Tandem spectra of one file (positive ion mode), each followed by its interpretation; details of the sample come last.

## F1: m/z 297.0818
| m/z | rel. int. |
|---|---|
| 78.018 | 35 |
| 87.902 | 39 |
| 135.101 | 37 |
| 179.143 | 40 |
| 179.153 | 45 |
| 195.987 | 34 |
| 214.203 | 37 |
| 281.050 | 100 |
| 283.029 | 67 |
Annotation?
No confident match or formula. Observed at 4.2 min.

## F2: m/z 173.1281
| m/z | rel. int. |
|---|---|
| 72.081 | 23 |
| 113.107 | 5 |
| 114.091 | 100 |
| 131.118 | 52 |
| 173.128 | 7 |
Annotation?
[M+H]+ of N-(4-acetamidobutyl)acetamide (C8H16N2O2); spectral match. CC(=O)NCCCCNC(C)=O. Class: Carboxylic acids and derivatives. Observed at 4.2 min.
Annotated peaks: m/z 173.128 precursor | m/z 131.118 C6H15N2O+ | m/z 114.091 C6H12NO+ (*CCCCNC(C)=O) | m/z 113.107 C6H13N2+ | m/z 72.081 C4H10N+

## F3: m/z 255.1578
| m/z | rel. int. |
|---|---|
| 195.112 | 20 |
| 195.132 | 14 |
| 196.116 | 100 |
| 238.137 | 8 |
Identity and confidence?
Unknown. Observed at 4.2 min.

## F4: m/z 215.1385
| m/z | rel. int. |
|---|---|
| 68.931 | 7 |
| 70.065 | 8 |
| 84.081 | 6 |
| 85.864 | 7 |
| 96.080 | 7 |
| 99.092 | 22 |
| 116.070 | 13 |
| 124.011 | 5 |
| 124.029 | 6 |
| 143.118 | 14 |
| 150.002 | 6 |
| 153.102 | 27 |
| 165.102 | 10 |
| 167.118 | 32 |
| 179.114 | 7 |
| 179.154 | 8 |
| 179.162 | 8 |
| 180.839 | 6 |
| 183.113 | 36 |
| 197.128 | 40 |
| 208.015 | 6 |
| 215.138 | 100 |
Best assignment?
C10H19N2O3+; most likely C10H18N2O3 as [M+H]+. No structure assigned. Estimated probability 0.83. Observed at 4.2 min.
Annotated peaks: m/z 215.138 precursor | m/z 197.128 C10H17N2O2+ | m/z 183.113 C9H15N2O2+ | m/z 167.118 C9H15N2O+ | m/z 165.102 C9H13N2O+ | m/z 153.102 C8H13N2O+ | m/z 143.118 C7H15N2O+ | m/z 116.070 C5H10NO2+ | m/z 99.092 C5H11N2+ | m/z 96.080 C6H10N+ | m/z 84.081 C5H10N+ | m/z 70.065 C4H8N+

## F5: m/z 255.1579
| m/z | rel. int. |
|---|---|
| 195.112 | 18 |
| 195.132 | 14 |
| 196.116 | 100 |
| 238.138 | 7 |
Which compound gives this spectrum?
No confident match or formula. Observed at 4.2 min.

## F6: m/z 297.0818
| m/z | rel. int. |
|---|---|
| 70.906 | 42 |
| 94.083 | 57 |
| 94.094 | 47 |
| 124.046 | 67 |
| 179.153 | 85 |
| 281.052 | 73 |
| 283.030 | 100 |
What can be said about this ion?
Unknown. Observed at 4.2 min.

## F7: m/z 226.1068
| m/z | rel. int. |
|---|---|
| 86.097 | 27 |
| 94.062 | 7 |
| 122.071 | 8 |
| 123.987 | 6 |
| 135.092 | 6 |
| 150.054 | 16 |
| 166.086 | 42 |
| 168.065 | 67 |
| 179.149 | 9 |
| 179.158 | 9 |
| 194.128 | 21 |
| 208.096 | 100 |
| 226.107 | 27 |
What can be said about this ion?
C11H16NO4+; most likely C11H15NO4 as [M+H]+. No structure assigned. Estimated probability 0.77. Observed at 4.3 min.
Annotated peaks: m/z 226.107 precursor | m/z 208.096 C11H14NO3+ | m/z 168.065 C8H10NO3+ | m/z 166.086 C9H12NO2+ | m/z 150.054 C8H8NO2+ | m/z 86.097 C5H12N+

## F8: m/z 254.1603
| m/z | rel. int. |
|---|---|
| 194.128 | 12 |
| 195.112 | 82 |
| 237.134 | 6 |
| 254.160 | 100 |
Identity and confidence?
Composition C11H20N5O2+; not identified further. Likely class: Carboxylic acids and derivatives. Estimated probability 1.00. Observed at 4.3 min.
Annotated peaks: m/z 254.160 precursor | m/z 237.134 C11H17N4O2+ | m/z 195.112 C10H15N2O2+ | m/z 194.128 C10H16N3O+

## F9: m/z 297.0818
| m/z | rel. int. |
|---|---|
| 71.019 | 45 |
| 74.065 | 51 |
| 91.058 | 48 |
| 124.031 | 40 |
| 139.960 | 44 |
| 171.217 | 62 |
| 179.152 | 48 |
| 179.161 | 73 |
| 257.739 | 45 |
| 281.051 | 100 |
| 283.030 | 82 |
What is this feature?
Unknown. Observed at 4.3 min.

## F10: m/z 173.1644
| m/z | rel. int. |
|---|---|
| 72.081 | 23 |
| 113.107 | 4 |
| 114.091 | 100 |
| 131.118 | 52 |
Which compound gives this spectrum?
C9H21N2O+; most likely C9H20N2O as [M+H]+. No structure assigned. Likely class: Carboximidic acids and derivatives. Estimated probability 0.91. Observed at 4.3 min.
Annotated peaks: m/z 131.118 C6H15N2O+ | m/z 114.091 C6H12NO+ | m/z 113.107 C6H13N2+ | m/z 72.081 C4H10N+
Chance of each structure for C9H20N2O [M+H]+: 10% N-(5-aminopentyl)butanamide, CCCC(=O)NCCCCCN (in silico) | 9% N-(5-aminopentyl)-2-methylpropanamide, CC(C)C(=O)NCCCCCN | 81% something else

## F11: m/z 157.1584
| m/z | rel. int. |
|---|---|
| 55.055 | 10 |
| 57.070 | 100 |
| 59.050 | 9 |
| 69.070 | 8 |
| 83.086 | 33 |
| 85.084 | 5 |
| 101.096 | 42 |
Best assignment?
C10H21O+; most likely C10H20O as [M+H]+. No structure assigned. Estimated probability 0.91. Observed at 4.4 min.
Annotated peaks: m/z 101.096 C6H13O+ | m/z 83.086 C6H11+ | m/z 69.070 C5H9+ | m/z 59.050 C3H7O+ | m/z 57.070 C4H9+ | m/z 55.055 C4H7+

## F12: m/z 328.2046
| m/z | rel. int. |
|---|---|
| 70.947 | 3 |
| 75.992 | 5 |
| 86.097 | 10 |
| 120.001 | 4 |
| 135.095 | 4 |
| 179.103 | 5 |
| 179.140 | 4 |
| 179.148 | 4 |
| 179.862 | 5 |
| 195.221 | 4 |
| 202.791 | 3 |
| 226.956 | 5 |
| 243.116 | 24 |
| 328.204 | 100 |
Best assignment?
Unknown. Observed at 4.4 min.

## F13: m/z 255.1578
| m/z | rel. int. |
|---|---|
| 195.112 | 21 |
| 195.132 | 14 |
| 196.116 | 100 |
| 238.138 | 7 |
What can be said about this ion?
Unassigned. Observed at 4.4 min.

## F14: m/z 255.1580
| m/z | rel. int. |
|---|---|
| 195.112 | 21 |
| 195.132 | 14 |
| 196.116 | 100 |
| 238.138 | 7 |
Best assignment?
Unassigned. Observed at 4.5 min.

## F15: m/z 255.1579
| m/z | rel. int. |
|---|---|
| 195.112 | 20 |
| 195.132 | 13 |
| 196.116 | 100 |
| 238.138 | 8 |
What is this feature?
Not annotated. Observed at 4.5 min.

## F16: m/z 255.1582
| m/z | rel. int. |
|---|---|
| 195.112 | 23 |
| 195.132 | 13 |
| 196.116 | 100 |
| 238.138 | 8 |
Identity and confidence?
No annotation. Observed at 4.6 min.

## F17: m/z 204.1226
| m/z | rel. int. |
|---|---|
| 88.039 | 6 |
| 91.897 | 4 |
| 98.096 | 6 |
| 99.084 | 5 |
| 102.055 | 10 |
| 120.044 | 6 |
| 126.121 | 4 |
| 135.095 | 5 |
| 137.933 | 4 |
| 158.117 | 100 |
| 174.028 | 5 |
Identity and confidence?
Composition C9H18NO4+; not identified further. Likely class: Carboxylic acids and derivatives. Estimated probability 1.00. Observed at 4.6 min.
Annotated peaks: m/z 158.117 C8H16NO2+ | m/z 120.044 C7H6NO+ | m/z 102.055 C4H8NO2+ | m/z 98.096 C6H12N+ | m/z 88.039 C3H6NO2+

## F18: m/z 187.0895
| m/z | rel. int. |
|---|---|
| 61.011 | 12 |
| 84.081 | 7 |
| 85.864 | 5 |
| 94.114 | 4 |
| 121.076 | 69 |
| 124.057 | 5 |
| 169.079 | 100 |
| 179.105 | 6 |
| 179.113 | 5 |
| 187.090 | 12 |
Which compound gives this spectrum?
C8H15N2OS+; most likely C8H14N2OS as [M+H]+. No structure assigned. Likely class: Azoles. Estimated probability 0.99. Observed at 4.7 min.
Annotated peaks: m/z 187.090 precursor | m/z 169.079 C8H13N2S+ | m/z 121.076 C7H9N2+ | m/z 84.081 C5H10N+ | m/z 61.011 C2H5S+
Chance of each structure for C8H14N2OS [M+H]+: 6% 1-(1-methylimidazol-2-yl)-3-methylsulfanylpropan-1-ol, CSCCC(O)c1nccn1C | 3% 1-(1-methylpyrazol-3-yl)-3-methylsulfanylpropan-1-ol, CSCCC(O)c1ccn(C)n1 | 3% CSCCC(O)Cc1cnc[nH]1 (in silico) | 88% something else

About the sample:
Study design: Untargeted comparative metabolomics of C. elegans wild type and hacl-1 alpha-oxidation mutants, including citronellic acid supplementation and cyclopropane-lipid-deficient bacterial diet. These runs are pooled samples used for MS/MS acquisition.
Sample metadata: run type: pooled QC; method: positive ionization, MS/MS, C18 HPLC-HRMS
Data set: Comparative metabolomics with Metaboseek reveals functions of peroxisomal alpha-oxidation in C. elegans
Accession: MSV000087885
